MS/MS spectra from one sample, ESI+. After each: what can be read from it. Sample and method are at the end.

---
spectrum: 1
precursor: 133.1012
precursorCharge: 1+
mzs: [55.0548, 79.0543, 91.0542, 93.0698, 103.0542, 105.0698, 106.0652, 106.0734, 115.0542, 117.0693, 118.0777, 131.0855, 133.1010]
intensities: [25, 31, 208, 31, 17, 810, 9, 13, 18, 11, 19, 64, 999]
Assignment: Composition C10H13+; not identified further. Estimated probability 1.00. Observed at 3.5 min.
Peak formulas, by exact mass: 91.0542 = C7H7+ (C3H6 lost) | 105.0698 = C8H9+ (C2H4 lost) | 133.1010 = C10H13+ precursor

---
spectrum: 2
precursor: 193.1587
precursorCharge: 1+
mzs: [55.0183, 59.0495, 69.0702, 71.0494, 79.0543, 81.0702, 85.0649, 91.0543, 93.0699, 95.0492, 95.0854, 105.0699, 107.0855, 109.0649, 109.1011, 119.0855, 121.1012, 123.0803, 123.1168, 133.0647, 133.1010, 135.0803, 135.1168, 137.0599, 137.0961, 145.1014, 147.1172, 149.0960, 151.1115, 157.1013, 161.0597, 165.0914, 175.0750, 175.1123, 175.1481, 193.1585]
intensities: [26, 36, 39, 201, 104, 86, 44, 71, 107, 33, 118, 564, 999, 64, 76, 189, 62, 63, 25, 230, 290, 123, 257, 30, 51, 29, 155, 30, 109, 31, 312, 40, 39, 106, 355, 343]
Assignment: Composition C13H21O+; not identified further. Estimated probability 1.00. Observed at 3.5 min.
Peak formulas, by exact mass: 71.0494 = C4H7O+ (C9H14 lost) | 79.0543 = C6H7+ (C7H14O lost) | 81.0702 = C6H9+ (C7H12O lost) | 85.0649 = C5H9O+ (C8H12 lost) | 91.0543 = C7H7+ (C6H14O lost) | 93.0699 = C7H9+ (C6H12O lost) | 95.0854 = C7H11+ (C6H10O lost) | 105.0699 = C8H9+ (C5H12O lost) | 107.0855 = C8H11+ (C5H10O lost) | 109.0649 = C7H9O+ (C6H12 lost) | 109.1011 = C8H13+ (C5H8O lost) | 119.0855 = C9H11+ (C4H10O lost) | 121.1012 = C9H13+ (C4H8O lost) | 123.0803 = C8H11O+ (C5H10 lost) | 133.1010 = C10H13+ (C3H8O lost) | 135.0803 = C9H11O+ (C4H10 lost) | 135.1168 = C10H15+ (C3H6O lost) | 137.0961 = C9H13O+ (C4H8 lost) | 147.1172 = C11H15+ (C2H6O lost) | 151.1115 = C10H15O+ (C3H6 lost) | 175.1481 = C13H19+ (H2O lost) | 193.1585 = C13H21O+ precursor

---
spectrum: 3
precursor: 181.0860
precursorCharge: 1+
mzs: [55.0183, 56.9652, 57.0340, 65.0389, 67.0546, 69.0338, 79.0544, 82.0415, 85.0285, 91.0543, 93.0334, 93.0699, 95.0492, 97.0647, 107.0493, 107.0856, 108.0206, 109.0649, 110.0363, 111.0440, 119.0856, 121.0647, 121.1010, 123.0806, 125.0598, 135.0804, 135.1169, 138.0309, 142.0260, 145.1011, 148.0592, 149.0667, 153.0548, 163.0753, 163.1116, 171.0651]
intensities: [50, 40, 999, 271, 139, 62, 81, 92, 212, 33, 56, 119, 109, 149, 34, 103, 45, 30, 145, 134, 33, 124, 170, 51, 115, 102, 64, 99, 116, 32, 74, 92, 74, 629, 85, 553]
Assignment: Composition C10H13O3+; not identified further. Estimated probability 1.00. Observed at 3.5 min.
Peak formulas, by exact mass: 55.0183 = C3H3O+ (C7H10O2 lost) | 57.0340 = C3H5O+ (C7H8O2 lost) | 65.0389 = C5H5+ (C5H8O3 lost) | 67.0546 = C5H7+ (C5H6O3 lost) | 69.0338 = C4H5O+ (C6H8O2 lost) | 79.0544 = C6H7+ (C4H6O3 lost) | 85.0285 = C4H5O2+ (C6H8O lost) | 93.0334 = C6H5O+ (C4H8O2 lost) | 93.0699 = C7H9+ (C3H4O3 lost) | 95.0492 = C6H7O+ (C4H6O2 lost) | 97.0647 = C6H9O+ (C4H4O2 lost) | 107.0856 = C8H11+ (C2H2O3 lost) | 110.0363 = C6H6O2+• | 111.0440 = C6H7O2+ (C4H6O lost) | 121.0647 = C8H9O+ (C2H4O2 lost) | 123.0806 = C8H11O+ (C2H2O2 lost) | 125.0598 = C7H9O2+ (C3H4O lost) | 135.0804 = C9H11O+ (CH2O2 lost) | 153.0548 = C8H9O3+ (C2H4 lost) | 163.0753 = C10H11O2+ (H2O lost)

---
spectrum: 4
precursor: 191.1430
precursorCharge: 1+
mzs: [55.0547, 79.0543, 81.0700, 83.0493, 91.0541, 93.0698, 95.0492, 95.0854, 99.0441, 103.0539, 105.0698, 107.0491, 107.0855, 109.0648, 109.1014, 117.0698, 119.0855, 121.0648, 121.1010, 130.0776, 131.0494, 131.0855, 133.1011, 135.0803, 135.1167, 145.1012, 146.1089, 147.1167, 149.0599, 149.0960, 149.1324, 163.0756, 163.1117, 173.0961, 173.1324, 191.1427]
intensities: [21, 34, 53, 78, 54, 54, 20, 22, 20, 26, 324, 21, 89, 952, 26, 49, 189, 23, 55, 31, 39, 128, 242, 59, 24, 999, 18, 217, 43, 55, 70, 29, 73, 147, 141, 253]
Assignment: Composition C13H19O+; not identified further. Estimated probability 1.00. Observed at 3.5 min.
Peak formulas, by exact mass: 81.0700 = C6H9+ (C7H10O lost) | 83.0493 = C5H7O+ (C8H12 lost) | 91.0541 = C7H7+ (C6H12O lost) | 93.0698 = C7H9+ (C6H10O lost) | 105.0698 = C8H9+ (C5H10O lost) | 107.0855 = C8H11+ (C5H8O lost) | 109.0648 = C7H9O+ (C6H10 lost) | 117.0698 = C9H9+ (C4H10O lost) | 119.0855 = C9H11+ (C4H8O lost) | 121.1010 = C9H13+ (C4H6O lost) | 131.0855 = C10H11+ (C3H8O lost) | 133.1011 = C10H13+ (C3H6O lost) | 135.0803 = C9H11O+ (C4H8 lost) | 145.1012 = C11H13+ (C2H6O lost) | 147.1167 = C11H15+ (C2H4O lost) | 149.0960 = C10H13O+ (C3H6 lost) | 149.1324 = C11H17+ (C2H2O lost) | 163.1117 = C11H15O+ (C2H4 lost) | 173.1324 = C13H17+ (H2O lost) | 191.1427 = C13H19O+ precursor

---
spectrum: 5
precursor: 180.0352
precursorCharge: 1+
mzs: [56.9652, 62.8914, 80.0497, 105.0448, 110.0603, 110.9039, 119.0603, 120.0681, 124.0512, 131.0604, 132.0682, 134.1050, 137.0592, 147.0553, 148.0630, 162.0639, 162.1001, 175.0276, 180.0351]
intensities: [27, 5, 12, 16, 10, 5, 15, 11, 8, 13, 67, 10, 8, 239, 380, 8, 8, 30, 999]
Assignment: Not annotated. Observed at 3.5 min.

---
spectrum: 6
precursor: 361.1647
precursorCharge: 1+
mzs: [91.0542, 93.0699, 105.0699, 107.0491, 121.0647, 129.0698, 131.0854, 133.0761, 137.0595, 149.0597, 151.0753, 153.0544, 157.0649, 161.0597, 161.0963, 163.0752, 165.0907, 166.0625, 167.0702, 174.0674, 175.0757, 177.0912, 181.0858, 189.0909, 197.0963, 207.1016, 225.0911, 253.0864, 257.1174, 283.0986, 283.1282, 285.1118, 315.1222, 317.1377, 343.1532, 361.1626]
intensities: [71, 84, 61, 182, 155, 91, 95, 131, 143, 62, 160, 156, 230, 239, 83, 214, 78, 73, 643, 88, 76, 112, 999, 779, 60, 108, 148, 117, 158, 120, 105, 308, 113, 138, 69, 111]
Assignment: Composition C20H25O6+; not identified further. Estimated probability 1.00. Observed at 3.6 min.
Peak formulas, by exact mass: 91.0542 = C7H7+ | 93.0699 = C7H9+ | 105.0699 = C8H9+ | 107.0491 = C7H7O+ | 121.0647 = C8H9O+ | 129.0698 = C10H9+ | 131.0854 = C10H11+ | 137.0595 = C8H9O2+ | 149.0597 = C9H9O2+ | 151.0753 = C9H11O2+ | 153.0544 = C8H9O3+ | 157.0649 = C11H9O+ | 161.0597 = C10H9O2+ | 161.0963 = C11H13O+ | 163.0752 = C10H11O2+ (C10H14O4 lost) | 165.0907 = C10H13O2+ (C10H12O4 lost) | 167.0702 = C9H11O3+ (C11H14O3 lost) | 175.0757 = C11H11O2+ (C9H14O4 lost) | 177.0912 = C11H13O2+ (C9H12O4 lost) | 181.0858 = C10H13O3+ (C10H12O3 lost) | 189.0909 = C12H13O2+ (C8H12O4 lost) | 197.0963 = C14H13O+ (C6H12O5 lost) | 207.1016 = C12H15O3+ (C8H10O3 lost) | 225.0911 = C15H13O2+ (C5H12O4 lost) | 257.1174 = C16H17O3+ (C4H8O3 lost) | 285.1118 = C17H17O4+ (C3H8O2 lost) | 315.1222 = C18H19O5+ (C2H6O lost) | 317.1377 = C18H21O5+ (C2H4O lost) | 343.1532 = C20H23O5+ (H2O lost) | 361.1626 = C20H25O6+ precursor

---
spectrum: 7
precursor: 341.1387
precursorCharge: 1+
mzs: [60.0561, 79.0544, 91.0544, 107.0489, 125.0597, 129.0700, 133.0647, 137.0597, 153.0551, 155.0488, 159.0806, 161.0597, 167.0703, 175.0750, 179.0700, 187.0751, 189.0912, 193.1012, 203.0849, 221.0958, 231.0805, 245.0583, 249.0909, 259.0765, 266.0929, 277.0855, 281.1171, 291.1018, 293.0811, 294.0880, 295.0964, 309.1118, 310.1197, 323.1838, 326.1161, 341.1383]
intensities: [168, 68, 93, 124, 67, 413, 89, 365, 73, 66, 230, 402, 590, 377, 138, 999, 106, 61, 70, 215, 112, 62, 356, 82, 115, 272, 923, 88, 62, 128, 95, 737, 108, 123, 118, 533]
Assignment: Composition C20H21O5+; not identified further. Estimated probability 0.99. Observed at 3.6 min.
Peak formulas, by exact mass: 79.0544 = C6H7+ | 91.0544 = C7H7+ | 107.0489 = C7H7O+ | 125.0597 = C7H9O2+ | 129.0700 = C10H9+ | 133.0647 = C9H9O+ | 137.0597 = C8H9O2+ | 153.0551 = C8H9O3+ (C12H12O2 lost) | 155.0488 = C11H7O+ (C9H14O4 lost) | 159.0806 = C11H11O+ (C9H10O4 lost) | 161.0597 = C10H9O2+ (C10H12O3 lost) | 167.0703 = C9H11O3+ (C11H10O2 lost) | 175.0750 = C11H11O2+ (C9H10O3 lost) | 179.0700 = C10H11O3+ (C10H10O2 lost) | 187.0751 = C12H11O2+ (C8H10O3 lost) | 189.0912 = C12H13O2+ (C8H8O3 lost) | 193.1012 = C15H13+ (C5H8O5 lost) | 203.0849 = C16H11+ (C4H10O5 lost) | 221.0958 = C16H13O+ (C4H8O4 lost) | 231.0805 = C17H11O+ (C3H10O4 lost) | 249.0909 = C17H13O2+ (C3H8O3 lost) | 266.0929 = C17H14O3+• | 277.0855 = C18H13O3+ (C2H8O2 lost) | 281.1171 = C18H17O3+ (C2H4O2 lost) | 291.1018 = C19H15O3+ (CH6O2 lost) | 293.0811 = C18H13O4+ (C2H8O lost) | 294.0880 = C18H14O4+• | 295.0964 = C18H15O4+ (C2H6O lost) | 309.1118 = C19H17O4+ (CH4O lost) | 310.1197 = C19H18O4+• | 341.1383 = C20H21O5+ precursor
Chance of each structure for C20H22O6 [M+H-H2O]+: Dehydrodiconiferyl alcohol, COc1cc(C2Oc3c(OC)cc(C=CCO)cc3C2CO)ccc1O (10%) | COc1cc(C2COc3c(OC)cc(C=CCO)cc32)cc(OC)c1O (8%) | something else (82%)

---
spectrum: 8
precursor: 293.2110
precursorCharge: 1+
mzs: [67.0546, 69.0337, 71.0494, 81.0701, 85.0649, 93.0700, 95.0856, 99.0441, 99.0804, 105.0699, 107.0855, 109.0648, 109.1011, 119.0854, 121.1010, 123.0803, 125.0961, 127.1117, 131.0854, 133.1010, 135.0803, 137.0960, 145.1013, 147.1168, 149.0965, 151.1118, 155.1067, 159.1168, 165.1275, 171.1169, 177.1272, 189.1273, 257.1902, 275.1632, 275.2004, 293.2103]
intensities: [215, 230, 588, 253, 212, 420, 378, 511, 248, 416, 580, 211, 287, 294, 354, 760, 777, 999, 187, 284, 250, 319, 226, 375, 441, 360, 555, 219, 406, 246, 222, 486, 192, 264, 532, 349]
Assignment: Composition C18H29O3+; not identified further. Estimated probability 1.00. Observed at 3.6 min.
Peak formulas, by exact mass: 67.0546 = C5H7+ | 69.0337 = C4H5O+ | 71.0494 = C4H7O+ | 81.0701 = C6H9+ | 85.0649 = C5H9O+ | 93.0700 = C7H9+ | 95.0856 = C7H11+ (C11H18O3 lost) | 99.0441 = C5H7O2+ (C13H22O lost) | 99.0804 = C6H11O+ (C12H18O2 lost) | 105.0699 = C8H9+ (C10H20O3 lost) | 107.0855 = C8H11+ (C10H18O3 lost) | 109.0648 = C7H9O+ (C11H20O2 lost) | 109.1011 = C8H13+ (C10H16O3 lost) | 119.0854 = C9H11+ (C9H18O3 lost) | 121.1010 = C9H13+ (C9H16O3 lost) | 123.0803 = C8H11O+ (C10H18O2 lost) | 125.0961 = C8H13O+ (C10H16O2 lost) | 127.1117 = C8H15O+ (C10H14O2 lost) | 131.0854 = C10H11+ (C8H18O3 lost) | 133.1010 = C10H13+ (C8H16O3 lost) | 135.0803 = C9H11O+ (C9H18O2 lost) | 137.0960 = C9H13O+ (C9H16O2 lost) | 145.1013 = C11H13+ (C7H16O3 lost) | 147.1168 = C11H15+ (C7H14O3 lost) | 149.0965 = C10H13O+ (C8H16O2 lost) | 151.1118 = C10H15O+ (C8H14O2 lost) | 155.1067 = C9H15O2+ (C9H14O lost) | 159.1168 = C12H15+ (C6H14O3 lost) | 165.1275 = C11H17O+ (C7H12O2 lost) | 177.1272 = C12H17O+ (C6H12O2 lost) | 189.1273 = C13H17O+ (C5H12O2 lost) | 257.1902 = C18H25O+ (2 H2O lost) | 275.2004 = C18H27O2+ (H2O lost) | 293.2103 = C18H29O3+ precursor

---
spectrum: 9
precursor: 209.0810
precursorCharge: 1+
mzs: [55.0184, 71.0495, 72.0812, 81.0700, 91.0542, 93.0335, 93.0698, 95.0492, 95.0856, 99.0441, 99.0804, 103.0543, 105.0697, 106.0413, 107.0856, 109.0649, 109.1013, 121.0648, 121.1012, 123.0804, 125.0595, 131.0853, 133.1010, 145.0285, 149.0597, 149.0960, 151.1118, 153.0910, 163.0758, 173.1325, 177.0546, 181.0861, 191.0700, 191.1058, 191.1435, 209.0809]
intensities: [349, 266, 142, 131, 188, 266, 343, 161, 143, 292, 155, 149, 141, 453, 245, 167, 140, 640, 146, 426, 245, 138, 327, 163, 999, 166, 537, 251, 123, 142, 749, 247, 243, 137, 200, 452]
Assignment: Composition C11H13O4+; not identified further. Estimated probability 1.00. Observed at 3.6 min.
Peak formulas, by exact mass: 55.0184 = C3H3O+ (C8H10O3 lost) | 71.0495 = C4H7O+ (C7H6O3 lost) | 81.0700 = C6H9+ (C5H4O4 lost) | 91.0542 = C7H7+ (C4H6O4 lost) | 93.0335 = C6H5O+ (C5H8O3 lost) | 93.0698 = C7H9+ (C4H4O4 lost) | 95.0492 = C6H7O+ (C5H6O3 lost) | 95.0856 = C7H11+ (C4H2O4 lost) | 99.0441 = C5H7O2+ (C6H6O2 lost) | 103.0543 = C8H7+ (C3H6O4 lost) | 105.0697 = C8H9+ (C3H4O4 lost) | 106.0413 = C7H6O+• | 107.0856 = C8H11+ (C3H2O4 lost) | 109.0649 = C7H9O+ (C4H4O3 lost) | 109.1013 = C8H13+ (C3O4 lost) | 121.0648 = C8H9O+ (C3H4O3 lost) | 121.1012 = C9H13+ (C2O4 lost) | 123.0804 = C8H11O+ (C3H2O3 lost) | 125.0595 = C7H9O2+ (C4H4O2 lost) | 131.0853 = C10H11+ (CH2O4 lost) | 145.0285 = C9H5O2+ (C2H8O2 lost) | 149.0597 = C9H9O2+ (C2H4O2 lost) | 153.0910 = C9H13O2+ (C2O2 lost) | 163.0758 = C10H11O2+ (CH2O2 lost) | 177.0546 = C10H9O3+ (CH4O lost) | 181.0861 = C10H13O3+ (CO lost) | 191.0700 = C11H11O3+ (H2O lost) | 209.0809 = C11H13O4+ precursor

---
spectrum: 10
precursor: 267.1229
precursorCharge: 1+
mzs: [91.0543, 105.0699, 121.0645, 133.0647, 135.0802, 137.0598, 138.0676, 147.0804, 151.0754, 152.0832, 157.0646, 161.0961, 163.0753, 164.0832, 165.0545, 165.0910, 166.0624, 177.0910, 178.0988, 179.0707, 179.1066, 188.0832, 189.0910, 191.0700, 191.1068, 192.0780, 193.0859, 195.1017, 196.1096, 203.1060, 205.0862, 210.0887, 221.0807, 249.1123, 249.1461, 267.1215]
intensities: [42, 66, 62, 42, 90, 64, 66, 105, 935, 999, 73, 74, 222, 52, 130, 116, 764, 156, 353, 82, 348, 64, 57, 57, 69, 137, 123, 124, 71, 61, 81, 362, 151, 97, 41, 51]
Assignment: Composition C14H19O5+; not identified further. Estimated probability 0.99. Observed at 3.6 min.
Peak formulas, by exact mass: 91.0543 = C7H7+ (C7H12O5 lost) | 105.0699 = C8H9+ (C6H10O5 lost) | 121.0645 = C8H9O+ (C6H10O4 lost) | 133.0647 = C9H9O+ (C5H10O4 lost) | 135.0802 = C9H11O+ (C5H8O4 lost) | 137.0598 = C8H9O2+ (C6H10O3 lost) | 147.0804 = C10H11O+ (C4H8O4 lost) | 151.0754 = C9H11O2+ (C5H8O3 lost) | 152.0832 = C9H12O2+• | 157.0646 = C11H9O+ (C3H10O4 lost) | 161.0961 = C11H13O+ (C3H6O4 lost) | 163.0753 = C10H11O2+ (C4H8O3 lost) | 165.0545 = C9H9O3+ (C5H10O2 lost) | 165.0910 = C10H13O2+ (C4H6O3 lost) | 166.0624 = C9H10O3+• | 177.0910 = C11H13O2+ (C3H6O3 lost) | 178.0988 = C11H14O2+• | 179.0707 = C10H11O3+ (C4H8O2 lost) | 179.1066 = C11H15O2+ (C3H4O3 lost) | 189.0910 = C12H13O2+ (C2H6O3 lost) | 191.0700 = C11H11O3+ (C3H8O2 lost) | 191.1068 = C12H15O2+ (C2H4O3 lost) | 192.0780 = C11H12O3+• | 193.0859 = C11H13O3+ (C3H6O2 lost) | 195.1017 = C11H15O3+ (C3H4O2 lost) | 203.1060 = C13H15O2+ (CH2O2 + H2O lost) | 205.0862 = C12H13O3+ (C2H6O2 lost) | 210.0887 = C11H14O4+• | 221.0807 = C12H13O4+ (C2H6O lost) | 249.1123 = C14H17O4+ (H2O lost) | 267.1215 = C14H19O5+ precursor

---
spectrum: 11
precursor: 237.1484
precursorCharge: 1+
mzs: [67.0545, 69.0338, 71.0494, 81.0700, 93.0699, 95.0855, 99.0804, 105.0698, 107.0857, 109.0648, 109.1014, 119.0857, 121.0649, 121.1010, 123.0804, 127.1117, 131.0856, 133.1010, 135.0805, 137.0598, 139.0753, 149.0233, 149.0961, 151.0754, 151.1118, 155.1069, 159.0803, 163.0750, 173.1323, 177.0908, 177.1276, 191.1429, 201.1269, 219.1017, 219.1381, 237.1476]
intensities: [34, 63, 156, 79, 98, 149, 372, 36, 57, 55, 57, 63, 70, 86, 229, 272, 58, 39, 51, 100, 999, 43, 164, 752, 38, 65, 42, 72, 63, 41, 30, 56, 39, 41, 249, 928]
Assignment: Composition C14H21O3+; not identified further. Estimated probability 1.00. Observed at 3.7 min.
Peak formulas, by exact mass: 69.0338 = C4H5O+ (C10H16O2 lost) | 71.0494 = C4H7O+ (C10H14O2 lost) | 81.0700 = C6H9+ (C8H12O3 lost) | 93.0699 = C7H9+ (C7H12O3 lost) | 95.0855 = C7H11+ (C7H10O3 lost) | 99.0804 = C6H11O+ (C8H10O2 lost) | 107.0857 = C8H11+ (C6H10O3 lost) | 109.0648 = C7H9O+ (C7H12O2 lost) | 109.1014 = C8H13+ (C6H8O3 lost) | 119.0857 = C9H11+ (C5H10O3 lost) | 121.0649 = C8H9O+ (C6H12O2 lost) | 121.1010 = C9H13+ (C5H8O3 lost) | 123.0804 = C8H11O+ (C6H10O2 lost) | 127.1117 = C8H15O+ (C6H6O2 lost) | 131.0856 = C10H11+ (C4H10O3 lost) | 135.0805 = C9H11O+ (C5H10O2 lost) | 137.0598 = C8H9O2+ (C6H12O lost) | 139.0753 = C8H11O2+ (C6H10O lost) | 149.0961 = C10H13O+ (C4H8O2 lost) | 151.0754 = C9H11O2+ (C5H10O lost) | 155.1069 = C9H15O2+ (C5H6O lost) | 159.0803 = C11H11O+ (C3H10O2 lost) | 163.0750 = C10H11O2+ (C4H10O lost) | 173.1323 = C13H17+ (CH2O2 + H2O lost) | 177.0908 = C11H13O2+ (C3H8O lost) | 191.1429 = C13H19O+ (CH2O2 lost) | 219.1381 = C14H19O2+ (H2O lost) | 237.1476 = C14H21O3+ precursor

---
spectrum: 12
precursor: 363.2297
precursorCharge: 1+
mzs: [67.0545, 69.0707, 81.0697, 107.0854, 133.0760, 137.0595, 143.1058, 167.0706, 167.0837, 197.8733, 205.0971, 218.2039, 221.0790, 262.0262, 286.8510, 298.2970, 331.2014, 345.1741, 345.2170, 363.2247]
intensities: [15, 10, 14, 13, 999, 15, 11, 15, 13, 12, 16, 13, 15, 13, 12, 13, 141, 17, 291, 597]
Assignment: Unassigned. Observed at 3.7 min.

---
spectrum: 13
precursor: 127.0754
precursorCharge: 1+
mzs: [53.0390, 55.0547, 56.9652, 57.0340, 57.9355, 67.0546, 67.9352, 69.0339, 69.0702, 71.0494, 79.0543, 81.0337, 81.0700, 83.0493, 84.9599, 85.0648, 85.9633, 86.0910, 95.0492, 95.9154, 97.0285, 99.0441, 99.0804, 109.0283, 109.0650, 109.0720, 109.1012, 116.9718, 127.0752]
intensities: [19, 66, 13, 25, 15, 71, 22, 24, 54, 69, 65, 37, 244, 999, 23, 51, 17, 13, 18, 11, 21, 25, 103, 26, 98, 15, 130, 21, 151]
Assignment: Composition C7H11O2+; not identified further. Estimated probability 1.00. Observed at 3.7 min.
Peak formulas, by exact mass: 55.0547 = C4H7+ (C3H4O2 lost) | 67.0546 = C5H7+ (C2H4O2 lost) | 69.0702 = C5H9+ (C2H2O2 lost) | 71.0494 = C4H7O+ (C3H4O lost) | 79.0543 = C6H7+ (CH4O2 lost) | 81.0700 = C6H9+ (CH2O2 lost) | 83.0493 = C5H7O+ (C2H4O lost) | 85.0648 = C5H9O+ (C2H2O lost) | 99.0804 = C6H11O+ (CO lost) | 109.0650 = C7H9O+ (H2O lost) | 127.0752 = C7H11O2+ precursor

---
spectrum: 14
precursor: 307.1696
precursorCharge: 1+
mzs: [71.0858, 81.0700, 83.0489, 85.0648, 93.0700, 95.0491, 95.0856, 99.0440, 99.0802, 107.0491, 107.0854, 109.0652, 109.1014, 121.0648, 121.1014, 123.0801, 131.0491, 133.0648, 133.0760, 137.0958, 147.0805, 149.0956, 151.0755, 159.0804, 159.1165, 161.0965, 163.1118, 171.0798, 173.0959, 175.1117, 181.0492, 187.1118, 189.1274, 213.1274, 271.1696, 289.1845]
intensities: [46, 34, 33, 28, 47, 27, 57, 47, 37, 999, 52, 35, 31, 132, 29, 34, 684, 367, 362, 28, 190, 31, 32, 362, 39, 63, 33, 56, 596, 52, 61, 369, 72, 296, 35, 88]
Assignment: Composition C21H23O2+; not identified further. Estimated probability 0.98. Observed at 3.7 min.
Peak formulas, by exact mass: 71.0858 = C5H11+ | 93.0700 = C7H9+ | 95.0856 = C7H11+ | 99.0440 = C5H7O2+ | 107.0491 = C7H7O+ | 107.0854 = C8H11+ | 121.0648 = C8H9O+ (C13H14O lost) | 131.0491 = C9H7O+ (C12H16O lost) | 133.0648 = C9H9O+ (C12H14O lost) | 147.0805 = C10H11O+ (C11H12O lost) | 159.0804 = C11H11O+ (C10H12O lost) | 161.0965 = C11H13O+ (C10H10O lost) | 171.0798 = C12H11O+ (C9H12O lost) | 173.0959 = C12H13O+ (C9H10O lost) | 175.1117 = C12H15O+ (C9H8O lost) | 187.1118 = C13H15O+ (C8H8O lost) | 189.1274 = C13H17O+ (C8H6O lost) | 213.1274 = C15H17O+ (C6H6O lost)

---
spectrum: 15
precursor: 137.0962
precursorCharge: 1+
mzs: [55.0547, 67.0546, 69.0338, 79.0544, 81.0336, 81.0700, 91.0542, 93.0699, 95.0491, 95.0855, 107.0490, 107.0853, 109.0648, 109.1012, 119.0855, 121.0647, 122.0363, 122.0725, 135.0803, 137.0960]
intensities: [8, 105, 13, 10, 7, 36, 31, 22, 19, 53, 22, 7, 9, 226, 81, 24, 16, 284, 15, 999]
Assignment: Composition C9H13O+; not identified further. Estimated probability 1.00. Observed at 3.8 min.
Peak formulas, by exact mass: 67.0546 = C5H7+ (C4H6O lost) | 69.0338 = C4H5O+ (C5H8 lost) | 81.0700 = C6H9+ (C3H4O lost) | 91.0542 = C7H7+ (C2H6O lost) | 93.0699 = C7H9+ (C2H4O lost) | 95.0491 = C6H7O+ (C3H6 lost) | 95.0855 = C7H11+ (C2H2O lost) | 107.0490 = C7H7O+ (C2H6 lost) | 109.1012 = C8H13+ (CO lost) | 119.0855 = C9H11+ (H2O lost) | 121.0647 = C8H9O+ (CH4 lost) | 122.0725 = C8H10O+• | 137.0960 = C9H13O+ precursor

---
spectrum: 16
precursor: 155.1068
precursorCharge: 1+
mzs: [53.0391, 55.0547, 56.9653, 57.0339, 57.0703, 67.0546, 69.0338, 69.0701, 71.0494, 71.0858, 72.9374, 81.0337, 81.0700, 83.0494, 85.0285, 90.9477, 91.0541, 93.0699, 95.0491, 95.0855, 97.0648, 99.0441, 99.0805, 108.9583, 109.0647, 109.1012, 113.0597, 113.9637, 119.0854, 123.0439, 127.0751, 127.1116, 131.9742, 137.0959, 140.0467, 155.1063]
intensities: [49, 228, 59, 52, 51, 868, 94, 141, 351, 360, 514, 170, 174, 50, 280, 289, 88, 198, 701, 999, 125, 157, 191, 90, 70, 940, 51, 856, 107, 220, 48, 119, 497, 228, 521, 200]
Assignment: Composition C9H15O2+; not identified further. Estimated probability 1.00. Observed at 3.8 min.
Peak formulas, by exact mass: 53.0391 = C4H5+ (C5H10O2 lost) | 55.0547 = C4H7+ (C5H8O2 lost) | 57.0339 = C3H5O+ (C6H10O lost) | 57.0703 = C4H9+ (C5H6O2 lost) | 67.0546 = C5H7+ (C4H8O2 lost) | 69.0338 = C4H5O+ (C5H10O lost) | 69.0701 = C5H9+ (C4H6O2 lost) | 71.0494 = C4H7O+ (C5H8O lost) | 71.0858 = C5H11+ (C4H4O2 lost) | 81.0337 = C5H5O+ (C4H10O lost) | 81.0700 = C6H9+ (C3H6O2 lost) | 83.0494 = C5H7O+ (C4H8O lost) | 85.0285 = C4H5O2+ (C5H10 lost) | 91.0541 = C7H7+ (C2H8O2 lost) | 93.0699 = C7H9+ (C2H6O2 lost) | 95.0491 = C6H7O+ (C3H8O lost) | 95.0855 = C7H11+ (C2H4O2 lost) | 97.0648 = C6H9O+ (C3H6O lost) | 99.0441 = C5H7O2+ (C4H8 lost) | 99.0805 = C6H11O+ (C3H4O lost) | 109.0647 = C7H9O+ (C2H6O lost) | 109.1012 = C8H13+ (CH2O2 lost) | 113.0597 = C6H9O2+ (C3H6 lost) | 119.0854 = C9H11+ (2 H2O lost) | 127.0751 = C7H11O2+ (C2H4 lost) | 127.1116 = C8H15O+ (CO lost) | 137.0959 = C9H13O+ (H2O lost) | 155.1063 = C9H15O2+ precursor
Chance of each structure: 5-pentyl-3H-furan-2-one, CCCCCC1=CCC(=O)O1 as [M+H]+ (10%) | 4-oxononanoic acid, CCCCCC(=O)CCC(=O)O as [M+H-H2O]+ (6%) | something else (84%)

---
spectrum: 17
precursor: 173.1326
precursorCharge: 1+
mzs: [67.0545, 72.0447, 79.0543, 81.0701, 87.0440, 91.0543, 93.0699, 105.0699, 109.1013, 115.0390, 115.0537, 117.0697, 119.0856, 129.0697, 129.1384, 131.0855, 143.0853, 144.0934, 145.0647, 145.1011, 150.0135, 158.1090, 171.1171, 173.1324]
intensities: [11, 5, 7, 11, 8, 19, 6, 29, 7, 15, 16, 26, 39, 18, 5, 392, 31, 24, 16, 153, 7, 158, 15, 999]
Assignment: Composition C13H17+; not identified further. Estimated probability 1.00. Observed at 3.8 min.
Peak formulas, by exact mass: 91.0543 = C7H7+ (C6H10 lost) | 105.0699 = C8H9+ (C5H8 lost) | 117.0697 = C9H9+ (C4H8 lost) | 119.0856 = C9H11+ (C4H6 lost) | 129.0697 = C10H9+ (C3H8 lost) | 131.0855 = C10H11+ (C3H6 lost) | 143.0853 = C11H11+ (C2H6 lost) | 145.1011 = C11H13+ (C2H4 lost) | 158.1090 = C12H14+• | 173.1324 = C13H17+ precursor

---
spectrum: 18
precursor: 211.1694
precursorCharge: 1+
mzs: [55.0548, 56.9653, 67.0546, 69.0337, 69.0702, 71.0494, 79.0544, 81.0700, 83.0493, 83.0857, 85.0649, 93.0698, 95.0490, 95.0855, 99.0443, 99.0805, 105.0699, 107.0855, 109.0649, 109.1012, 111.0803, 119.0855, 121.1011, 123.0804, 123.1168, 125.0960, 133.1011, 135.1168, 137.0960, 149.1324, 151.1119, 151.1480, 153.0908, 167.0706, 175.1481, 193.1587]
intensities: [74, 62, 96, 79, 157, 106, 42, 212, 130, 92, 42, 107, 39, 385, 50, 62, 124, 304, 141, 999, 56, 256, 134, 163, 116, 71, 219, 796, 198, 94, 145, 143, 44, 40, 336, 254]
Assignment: Composition C13H23O2+; not identified further. Estimated probability 1.00. Observed at 3.8 min.
Peak formulas, by exact mass: 55.0548 = C4H7+ (C9H16O2 lost) | 67.0546 = C5H7+ (C8H16O2 lost) | 69.0337 = C4H5O+ (C9H18O lost) | 69.0702 = C5H9+ (C8H14O2 lost) | 71.0494 = C4H7O+ (C9H16O lost) | 79.0544 = C6H7+ (C7H16O2 lost) | 81.0700 = C6H9+ (C7H14O2 lost) | 83.0493 = C5H7O+ (C8H16O lost) | 83.0857 = C6H11+ (C7H12O2 lost) | 85.0649 = C5H9O+ (C8H14O lost) | 93.0698 = C7H9+ (C6H14O2 lost) | 95.0855 = C7H11+ (C6H12O2 lost) | 99.0443 = C5H7O2+ (C8H16 lost) | 99.0805 = C6H11O+ (C7H12O lost) | 105.0699 = C8H9+ (C5H14O2 lost) | 107.0855 = C8H11+ (C5H12O2 lost) | 109.0649 = C7H9O+ (C6H14O lost) | 109.1012 = C8H13+ (C5H10O2 lost) | 111.0803 = C7H11O+ (C6H12O lost) | 121.1011 = C9H13+ (C4H10O2 lost) | 123.0804 = C8H11O+ (C5H12O lost) | 123.1168 = C9H15+ (C4H8O2 lost) | 125.0960 = C8H13O+ (C5H10O lost) | 133.1011 = C10H13+ (C3H10O2 lost) | 135.1168 = C10H15+ (C3H8O2 lost) | 137.0960 = C9H13O+ (C4H10O lost) | 149.1324 = C11H17+ (C2H6O2 lost) | 151.1119 = C10H15O+ (C3H8O lost) | 151.1480 = C11H19+ (C2H4O2 lost) | 153.0908 = C9H13O2+ (C4H10 lost) | 175.1481 = C13H19+ (2 H2O lost) | 193.1587 = C13H21O+ (H2O lost)

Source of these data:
Source given for the study: environmental samples
Acquired on: Q Exactive
Preparation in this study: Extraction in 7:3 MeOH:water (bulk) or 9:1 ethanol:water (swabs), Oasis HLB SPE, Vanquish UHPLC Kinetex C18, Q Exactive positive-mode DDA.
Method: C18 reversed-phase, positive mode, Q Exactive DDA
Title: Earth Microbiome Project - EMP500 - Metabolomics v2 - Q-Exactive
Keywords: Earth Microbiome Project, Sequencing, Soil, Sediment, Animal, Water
